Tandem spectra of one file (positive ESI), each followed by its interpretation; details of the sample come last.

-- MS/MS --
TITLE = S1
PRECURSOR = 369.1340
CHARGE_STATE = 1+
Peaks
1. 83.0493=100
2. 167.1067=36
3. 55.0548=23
Composition C21H21O6+; not identified further. Likely class: Coumarins and derivatives. Observed at 744 s.
Assigned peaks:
m/z 55.0548 C4H7+
m/z 83.0493 C5H7O+
m/z 167.1067 C10H15O2+

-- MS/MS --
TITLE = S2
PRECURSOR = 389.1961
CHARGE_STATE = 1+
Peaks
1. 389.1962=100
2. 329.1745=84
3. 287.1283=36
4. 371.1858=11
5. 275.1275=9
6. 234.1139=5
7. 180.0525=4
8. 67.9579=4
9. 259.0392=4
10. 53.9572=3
Composition C22H29O6+; not identified further. Likely class: Benzopyrans. Observed at 751 s.
Assigned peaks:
m/z 275.1275 C16H19O4+
m/z 287.1283 C17H19O4+
m/z 329.1745 C20H25O4+ (loss of C2H4O2)
m/z 371.1858 C22H27O5+ (loss of H2O)
m/z 389.1962 precursor

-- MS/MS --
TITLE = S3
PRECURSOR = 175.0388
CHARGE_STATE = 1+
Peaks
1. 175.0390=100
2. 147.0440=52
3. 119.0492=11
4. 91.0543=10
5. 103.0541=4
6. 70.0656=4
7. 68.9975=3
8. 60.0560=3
Composition C10H7O3+; not identified further. Observed at 769 s.
Assigned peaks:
m/z 68.9975 C3HO2+
m/z 91.0543 C7H7+ (loss of C3O3)
m/z 103.0541 C8H7+ (loss of C2O3)
m/z 119.0492 C8H7O+ (loss of C2O2)
m/z 147.0440 C9H7O2+ (loss of CO)
m/z 175.0390 precursor

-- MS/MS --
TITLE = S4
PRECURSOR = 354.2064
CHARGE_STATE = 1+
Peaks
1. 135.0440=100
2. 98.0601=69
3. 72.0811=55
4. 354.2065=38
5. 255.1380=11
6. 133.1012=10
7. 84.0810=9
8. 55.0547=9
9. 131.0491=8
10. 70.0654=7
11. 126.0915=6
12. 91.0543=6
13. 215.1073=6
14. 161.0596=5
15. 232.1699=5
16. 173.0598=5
Composition C22H28NO3+; not identified further. Likely class: Benzodioxoles. Observed at 769 s.
Assigned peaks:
m/z 55.0547 C4H7+
m/z 70.0654 C4H8N+
m/z 72.0811 C4H10N+
m/z 84.0810 C5H10N+
m/z 91.0543 C7H7+
m/z 98.0601 C5H8NO+
m/z 126.0915 C7H12NO+
m/z 131.0491 C9H7O+
m/z 133.1012 C10H13+
m/z 135.0440 C8H7O2+
m/z 161.0596 C10H9O2+
m/z 173.0598 C11H9O2+
m/z 215.1073 C14H15O2+
m/z 232.1699 C15H22NO+
m/z 255.1380 C17H19O2+ (loss of C5H9NO)
m/z 354.2065 precursor

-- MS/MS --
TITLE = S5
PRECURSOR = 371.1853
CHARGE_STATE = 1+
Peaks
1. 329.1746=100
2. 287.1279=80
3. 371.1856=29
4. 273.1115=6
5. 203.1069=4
Composition C22H27O5+; not identified further. Observed at 784 s.
Assigned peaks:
m/z 203.1069 C13H15O2+
m/z 273.1115 C16H17O4+ (loss of C6H10O)
m/z 287.1279 C17H19O4+ (loss of C5H8O)
m/z 329.1746 C20H25O4+ (loss of C2H2O)
m/z 371.1856 precursor

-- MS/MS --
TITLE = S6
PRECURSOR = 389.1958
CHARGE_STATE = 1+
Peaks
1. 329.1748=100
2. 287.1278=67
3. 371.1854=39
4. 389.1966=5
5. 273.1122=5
Putatively 3-(5-hydroxy-2,2,7,8-tetramethyl-6-oxo-7,8-dihydropyrano[3,2-g]chromen-10-yl)hexanoic acid (C22H28O6, [M+H]+): CCCC(CC(=O)O)c1c2c(c(O)c3c1OC(C)C(C)C3=O)C=CC(C)(C)O2 Could also be 3-[(2R,3S)-5-hydroxy-2,3,8,8-tetramethyl-4-oxo-2,3-dihydropyrano[2,3-h]chromen-6-yl]hexanoic acid (CCCC(CC(=O)O)c1c(O)c2c(c3c1OC(C)(C)C=C3)OC(C)C(C)C2=O). (Benzopyrans). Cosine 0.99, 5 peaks. Observed at 788 s.
Assigned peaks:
m/z 273.1122 C16H17O4+
m/z 287.1278 C17H19O4+
m/z 329.1748 C20H25O4+ (loss of C2H4O2)
m/z 371.1854 C22H27O5+ (loss of H2O)
m/z 389.1966 precursor

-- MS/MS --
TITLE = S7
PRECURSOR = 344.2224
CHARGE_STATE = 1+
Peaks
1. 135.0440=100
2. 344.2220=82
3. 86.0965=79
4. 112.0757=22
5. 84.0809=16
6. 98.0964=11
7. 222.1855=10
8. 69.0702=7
C21H29NO3, seen as [M+H]+. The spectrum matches Piperolein B, O=C(CCCCCCC=Cc1ccc2c(c1)OCO2)N1CCCCC1 (MSI level 2). Belongs to Organoheterocyclic compounds / Benzodioxoles. Observed at 793 s.
Assigned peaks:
m/z 69.0702 C5H9+
m/z 84.0809 C5H10N+ tetrahydropyridinium (piperidine type)
m/z 86.0965 C5H12N+ (*N1CCCCC1)
m/z 98.0964 C6H12N+
m/z 112.0757 C6H10NO+ (*C(=O)N1CCCCC1)
m/z 135.0440 C8H7O2+
m/z 222.1855 C14H24NO+ (*C=CCCCCCCC(=O)N1CCCCC1)
m/z 344.2220 precursor

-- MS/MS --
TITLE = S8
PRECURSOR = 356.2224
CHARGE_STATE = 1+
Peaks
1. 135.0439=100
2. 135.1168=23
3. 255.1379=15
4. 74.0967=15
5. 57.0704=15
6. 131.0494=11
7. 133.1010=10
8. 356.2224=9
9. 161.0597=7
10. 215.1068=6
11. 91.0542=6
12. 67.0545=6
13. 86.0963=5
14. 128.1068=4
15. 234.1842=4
Composition C22H30NO3+; not identified further. Likely class: Benzodioxoles. Observed at 797 s.
Assigned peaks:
m/z 57.0704 C4H9+
m/z 67.0545 C5H7+
m/z 74.0967 C4H12N+
m/z 86.0963 C5H12N+
m/z 91.0542 C7H7+
m/z 128.1068 C7H14NO+
m/z 131.0494 C9H7O+
m/z 133.1010 C10H13+
m/z 135.0439 C8H7O2+
m/z 135.1168 C10H15+
m/z 161.0597 C10H9O2+
m/z 215.1068 C14H15O2+
m/z 255.1379 C17H19O2+
m/z 356.2224 precursor

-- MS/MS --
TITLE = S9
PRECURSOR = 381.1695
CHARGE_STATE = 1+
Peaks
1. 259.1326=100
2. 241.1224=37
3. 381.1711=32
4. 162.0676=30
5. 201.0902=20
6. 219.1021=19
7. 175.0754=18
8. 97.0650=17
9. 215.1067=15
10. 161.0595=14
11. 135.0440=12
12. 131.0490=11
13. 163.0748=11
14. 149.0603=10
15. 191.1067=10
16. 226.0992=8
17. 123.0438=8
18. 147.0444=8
Composition C23H25O5+; not identified further. Observed at 804 s.
Assigned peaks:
m/z 97.0650 C6H9O+
m/z 123.0438 C7H7O2+
m/z 131.0490 C9H7O+
m/z 135.0440 C8H7O2+
m/z 147.0444 C9H7O2+
m/z 149.0603 C9H9O2+
m/z 161.0595 C10H9O2+
m/z 162.0676 C10H10O2+•
m/z 163.0748 C10H11O2+
m/z 175.0754 C11H11O2+
m/z 191.1067 C12H15O2+
m/z 201.0902 C13H13O2+
m/z 215.1067 C14H15O2+
m/z 219.1021 C13H15O3+
m/z 241.1224 C16H17O2+
m/z 259.1326 C16H19O3+
m/z 381.1711 precursor

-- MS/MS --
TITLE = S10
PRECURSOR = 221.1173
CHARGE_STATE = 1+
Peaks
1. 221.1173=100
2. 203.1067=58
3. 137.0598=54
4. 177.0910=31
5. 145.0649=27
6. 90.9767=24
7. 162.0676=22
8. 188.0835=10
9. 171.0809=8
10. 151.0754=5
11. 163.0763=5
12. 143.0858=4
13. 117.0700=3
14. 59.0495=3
Composition C13H17O3+; not identified further. Observed at 804 s.
Assigned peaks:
m/z 59.0495 C3H7O+
m/z 117.0700 C9H9+
m/z 137.0598 C8H9O2+ (loss of C5H8O)
m/z 143.0858 C11H11+ (loss of C2H6O3)
m/z 145.0649 C10H9O+ (loss of C3H8O2)
m/z 151.0754 C9H11O2+ (loss of C4H6O)
m/z 162.0676 C10H10O2+•
m/z 163.0763 C10H11O2+ (loss of C3H6O)
m/z 171.0809 C12H11O+ (loss of CH6O2)
m/z 177.0910 C11H13O2+ (loss of C2H4O)
m/z 188.0835 C12H12O2+•
m/z 203.1067 C13H15O2+ (loss of H2O)
m/z 221.1173 precursor

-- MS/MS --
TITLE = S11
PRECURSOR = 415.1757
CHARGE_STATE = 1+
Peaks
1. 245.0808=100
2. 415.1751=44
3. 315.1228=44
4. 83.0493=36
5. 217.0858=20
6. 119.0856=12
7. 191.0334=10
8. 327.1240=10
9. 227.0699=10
Composition C23H27O7+; not identified further. Likely class: Coumarins and derivatives. Observed at 811 s.
Assigned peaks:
m/z 83.0493 C5H7O+
m/z 119.0856 C9H11+
m/z 191.0334 C10H7O4+
m/z 217.0858 C13H13O3+
m/z 227.0699 C14H11O3+
m/z 245.0808 C14H13O4+
m/z 315.1228 C18H19O5+
m/z 327.1240 C19H19O5+ (loss of C4H8O2)
m/z 415.1751 precursor

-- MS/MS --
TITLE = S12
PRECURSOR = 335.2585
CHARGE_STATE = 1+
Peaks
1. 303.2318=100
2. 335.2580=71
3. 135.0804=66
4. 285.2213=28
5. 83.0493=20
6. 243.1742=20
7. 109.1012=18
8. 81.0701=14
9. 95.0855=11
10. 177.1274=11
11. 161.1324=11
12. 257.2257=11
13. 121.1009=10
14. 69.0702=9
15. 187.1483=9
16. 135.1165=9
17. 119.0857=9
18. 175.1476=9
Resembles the [M+H]+ spectrum of 5-(1,2,4a,5-tetramethyl-7-oxo-3,4,8,8a-tetrahydro-2H-naphthalen-1-yl)-3-methylpentanoic acid (CC1=CC(=O)CC2C1(C)CCC(C)C2(C)CCC(C)CC(=O)O, m/z 321.2424); the precursor differs by +CH2. Likely C21H34O3, observed as [M+H]+. Probably one more CH2 (methylated form or homolog); the site is not known. The formula is firmer than the structure. Observed at 819 s.
Assigned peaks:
m/z 69.0702 C5H9+
m/z 81.0701 C6H9+
m/z 83.0493 C5H7O+
m/z 95.0855 C7H11+
m/z 109.1012 C8H13+
m/z 119.0857 C9H11+
m/z 121.1009 C9H13+
m/z 135.0804 C9H11O+
m/z 135.1165 C10H15+
m/z 161.1324 C12H17+
m/z 175.1476 C13H19+
m/z 177.1274 C12H17O+
m/z 187.1483 C14H19+
m/z 257.2257 C19H29+ (loss of C2H6O3)
m/z 285.2213 C20H29O+ (loss of CH6O2)
m/z 303.2318 C20H31O2+ (loss of CH4O)
m/z 335.2580 precursor

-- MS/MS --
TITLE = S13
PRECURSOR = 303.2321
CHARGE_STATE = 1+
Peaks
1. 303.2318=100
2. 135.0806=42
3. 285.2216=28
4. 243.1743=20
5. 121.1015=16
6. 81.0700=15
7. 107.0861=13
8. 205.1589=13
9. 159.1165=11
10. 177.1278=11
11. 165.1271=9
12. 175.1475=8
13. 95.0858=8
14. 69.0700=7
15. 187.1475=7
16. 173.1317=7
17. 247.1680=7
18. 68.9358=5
Composition C20H31O2+; not identified further. Likely class: Prenol lipids. Possibly an in-source product of S12. Observed at 820 s.
Assigned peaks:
m/z 69.0700 C5H9+
m/z 81.0700 C6H9+
m/z 95.0858 C7H11+
m/z 107.0861 C8H11+
m/z 121.1015 C9H13+
m/z 135.0806 C9H11O+
m/z 159.1165 C12H15+
m/z 165.1271 C11H17O+
m/z 173.1317 C13H17+
m/z 175.1475 C13H19+
m/z 177.1278 C12H17O+
m/z 187.1475 C14H19+
m/z 205.1589 C14H21O+ (loss of C6H10O)
m/z 243.1743 C17H23O+ (loss of C3H8O)
m/z 285.2216 C20H29O+ (loss of H2O)
m/z 303.2318 precursor

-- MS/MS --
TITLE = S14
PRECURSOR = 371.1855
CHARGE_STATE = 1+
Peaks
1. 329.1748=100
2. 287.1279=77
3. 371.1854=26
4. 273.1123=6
Composition C22H27O5+; not identified further. Observed at 828 s.
Assigned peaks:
m/z 273.1123 C16H17O4+ (loss of C6H10O)
m/z 287.1279 C17H19O4+ (loss of C5H8O)
m/z 329.1748 C20H25O4+ (loss of C2H2O)
m/z 371.1854 precursor

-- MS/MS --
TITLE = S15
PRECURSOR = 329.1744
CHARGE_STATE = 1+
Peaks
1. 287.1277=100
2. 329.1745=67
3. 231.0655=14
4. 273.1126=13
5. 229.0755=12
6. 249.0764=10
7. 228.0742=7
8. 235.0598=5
Ion C20H25O4+, likely [M+H]+ of C20H24O4; structure open. Observed at 831 s.
Assigned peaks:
m/z 231.0655 C13H11O4+ (loss of C7H14)
m/z 273.1126 C16H17O4+ (loss of C4H8)
m/z 287.1277 C17H19O4+ (loss of C3H6)
m/z 329.1745 precursor

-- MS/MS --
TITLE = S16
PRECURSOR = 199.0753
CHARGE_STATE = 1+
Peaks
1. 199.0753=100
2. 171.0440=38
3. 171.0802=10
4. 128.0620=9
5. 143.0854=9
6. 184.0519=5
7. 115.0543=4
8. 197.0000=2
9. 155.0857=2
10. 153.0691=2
Composition C13H11O2+; not identified further. Observed at 832 s.
Assigned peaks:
m/z 115.0543 C9H7+ (loss of C4H4O2)
m/z 128.0620 C10H8+•
m/z 143.0854 C11H11+ (loss of C2O2)
m/z 153.0691 C12H9+ (loss of CH2O2)
m/z 155.0857 C12H11+ (loss of CO2)
m/z 171.0440 C11H7O2+ (loss of C2H4)
m/z 171.0802 C12H11O+ (loss of CO)
m/z 184.0519 C12H8O2+•
m/z 199.0753 precursor

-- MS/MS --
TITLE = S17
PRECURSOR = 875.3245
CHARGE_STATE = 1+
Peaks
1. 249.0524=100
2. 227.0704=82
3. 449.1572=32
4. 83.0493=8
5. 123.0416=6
Composition C48H52NaO14+; not identified further. Likely class: Coumarins and derivatives. Observed at 832 s.
Candidates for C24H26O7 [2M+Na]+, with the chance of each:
Archangelicine, CC=C(C)C(=O)OC1c2c(ccc3ccc(=O)oc23)OC1C(C)(C)OC(=O)C(C)=CC: 11%
3'-Angeloyloxy-4'-senecioyloxy-2',3'-dihydrooroselol, CC=C(C)C(=O)OC1c2c(ccc3ccc(=O)oc23)OC1C(C)(C)OC(=O)C=C(C)C: 7%
Edulisin II, CC(C)=CC(=O)OC1c2c(ccc3ccc(=O)oc23)OC1C(C)(C)OC(=O)C=C(C)C: 5%
other: 77%
Assigned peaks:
m/z 83.0493 C5H7O+
m/z 123.0416 C5H8NaO2+
m/z 227.0704 C14H11O3+
m/z 249.0524 C14H10NaO3+
m/z 449.1572 C24H26NaO7+

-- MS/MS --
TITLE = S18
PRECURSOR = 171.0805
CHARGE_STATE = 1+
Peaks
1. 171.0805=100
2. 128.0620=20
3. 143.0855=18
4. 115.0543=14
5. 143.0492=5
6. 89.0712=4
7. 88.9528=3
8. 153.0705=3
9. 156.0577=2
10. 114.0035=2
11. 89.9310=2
Composition C12H11O+; not identified further. Observed at 841 s.
Assigned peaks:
m/z 115.0543 C9H7+ (loss of C3H4O)
m/z 128.0620 C10H8+•
m/z 143.0492 C10H7O+ (loss of C2H4)
m/z 143.0855 C11H11+ (loss of CO)
m/z 153.0705 C12H9+ (loss of H2O)
m/z 171.0805 precursor

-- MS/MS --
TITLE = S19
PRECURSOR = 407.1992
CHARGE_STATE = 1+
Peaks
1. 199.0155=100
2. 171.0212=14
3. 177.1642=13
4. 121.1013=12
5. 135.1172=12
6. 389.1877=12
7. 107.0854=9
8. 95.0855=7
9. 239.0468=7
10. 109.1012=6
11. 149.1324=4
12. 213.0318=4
[M+H]+ of Ilicicolin C (C23H31ClO4); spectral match. CC(=CCc1c(O)c(Cl)c(C)c(C=O)c1O)CCC1(C)C(C)CCC(=O)C1C. Compound class: Organic oxygen compounds > Organooxygen compounds. Observed at 886 s.
Assigned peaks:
m/z 95.0855 C7H11+
m/z 107.0854 C8H11+
m/z 109.1012 C8H13+
m/z 121.1013 C9H13+
m/z 135.1172 C10H15+
m/z 149.1324 C11H17+
m/z 171.0212 C8H8ClO2+
m/z 177.1642 C13H21+
m/z 199.0155 C9H8ClO3+ (*Cc1c(O)c(Cl)c(C)c(C=O)c1O)
m/z 213.0318 C10H10ClO3+
m/z 239.0468 C12H12ClO3+ (*C(C)=CCc1c(O)c(Cl)c(C)c(C=O)c1O)
m/z 389.1877 C23H30ClO3+ (loss of H2O)

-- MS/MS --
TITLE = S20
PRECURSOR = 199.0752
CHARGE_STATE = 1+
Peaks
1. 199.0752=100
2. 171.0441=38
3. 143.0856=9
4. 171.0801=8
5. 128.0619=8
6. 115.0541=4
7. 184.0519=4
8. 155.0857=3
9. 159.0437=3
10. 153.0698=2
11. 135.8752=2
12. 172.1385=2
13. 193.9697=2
Composition C13H11O2+; not identified further. Observed at 906 s.
Assigned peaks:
m/z 115.0541 C9H7+ (loss of C4H4O2)
m/z 128.0619 C10H8+•
m/z 143.0856 C11H11+ (loss of C2O2)
m/z 153.0698 C12H9+ (loss of CH2O2)
m/z 155.0857 C12H11+ (loss of CO2)
m/z 159.0437 C10H7O2+ (loss of C3H4)
m/z 171.0441 C11H7O2+ (loss of C2H4)
m/z 171.0801 C12H11O+ (loss of CO)
m/z 199.0752 precursor

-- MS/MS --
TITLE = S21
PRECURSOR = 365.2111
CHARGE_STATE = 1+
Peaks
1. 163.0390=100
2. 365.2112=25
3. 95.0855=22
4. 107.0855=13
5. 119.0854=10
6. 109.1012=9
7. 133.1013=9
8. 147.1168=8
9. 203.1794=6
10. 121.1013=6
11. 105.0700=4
Composition C24H29O3+; not identified further. Likely class: Coumarins and derivatives. Observed at 907 s.
Assigned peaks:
m/z 95.0855 C7H11+
m/z 105.0700 C8H9+
m/z 107.0855 C8H11+
m/z 109.1012 C8H13+
m/z 119.0854 C9H11+
m/z 121.1013 C9H13+
m/z 133.1013 C10H13+
m/z 147.1168 C11H15+
m/z 163.0390 C9H7O3+
m/z 203.1794 C15H23+
m/z 365.2112 precursor

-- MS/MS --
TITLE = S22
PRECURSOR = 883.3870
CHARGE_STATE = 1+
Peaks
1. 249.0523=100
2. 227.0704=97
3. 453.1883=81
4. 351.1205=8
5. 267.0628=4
Composition C48H60NaO14+; not identified further. Likely class: Coumarins and derivatives. Observed at 909 s.
Assigned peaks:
m/z 227.0704 C14H11O3+
m/z 249.0523 C14H10NaO3+
m/z 267.0628 C14H12NaO4+
m/z 351.1205 C19H20NaO5+
m/z 453.1883 C24H30NaO7+

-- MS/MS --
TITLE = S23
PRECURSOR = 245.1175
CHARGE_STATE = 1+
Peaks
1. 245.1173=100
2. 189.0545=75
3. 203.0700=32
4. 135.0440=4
Composition C15H17O3+; not identified further. Likely class: Coumarins and derivatives. Observed at 954 s.
Assigned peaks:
m/z 135.0440 C8H7O2+
m/z 189.0545 C11H9O3+ (loss of C4H8)
m/z 203.0700 C12H11O3+ (loss of C3H6)
m/z 245.1173 precursor

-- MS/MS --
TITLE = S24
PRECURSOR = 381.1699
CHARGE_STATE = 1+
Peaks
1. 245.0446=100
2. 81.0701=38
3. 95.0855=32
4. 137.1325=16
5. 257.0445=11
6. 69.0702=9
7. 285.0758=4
Neutral formula C23H24O5 ([M+H]+); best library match 7-[(2E)-3,7-dimethylocta-2,6-dienoxy]-1,3-dihydroxyxanthen-9-one, SMILES Oc1cc(O)c2c(=O)c3cc(OCC=C(C)CCC=C(C)C)ccc3oc2c1. Class: Organoheterocyclic compounds / Benzopyrans. Observed at 956 s.
Assigned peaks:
m/z 69.0702 C5H9+ (*CC=C(C)C)
m/z 81.0701 C6H9+
m/z 95.0855 C7H11+
m/z 137.1325 C10H17+ (*CC=C(C)CCC=C(C)C)
m/z 245.0446 C13H9O5+ (*Oc1ccc2oc3cc(O)cc(O)c3c(=O)c2c1)
m/z 257.0445 C14H9O5+ (*COc1ccc2oc3cc(O)cc(O)c3c(=O)c2c1)
m/z 285.0758 C16H13O5+ (loss of C7H12)

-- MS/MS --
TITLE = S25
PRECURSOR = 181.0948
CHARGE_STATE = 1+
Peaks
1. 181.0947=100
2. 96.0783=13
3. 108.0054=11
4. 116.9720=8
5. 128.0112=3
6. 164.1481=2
Ion C7H14N2NaO2+, likely [M+Na]+ of C7H14N2O2; structure open. Observed at 1158 s.
Candidates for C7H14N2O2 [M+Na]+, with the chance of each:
N-(diethylcarbamoyl)acetamide, CCN(CC)C(=O)NC(C)=O: 30%
other: 70%
Assigned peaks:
m/z 96.0783 C4H11NNa+ (loss of C3H3NO2)
m/z 108.0054 C3H3NNaO2+ (loss of C4H11N)
m/z 181.0947 precursor

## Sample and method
MS platform: Q Exactive
Preparation in this study: Natural product library plates analysed by LC-MS/MS, Q Exactive, positive ionisation mode.
Method: Q Exactive, positive mode
Material: natural product library plate
Study: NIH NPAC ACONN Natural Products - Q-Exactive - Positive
Keywords: Natural Products
MassIVE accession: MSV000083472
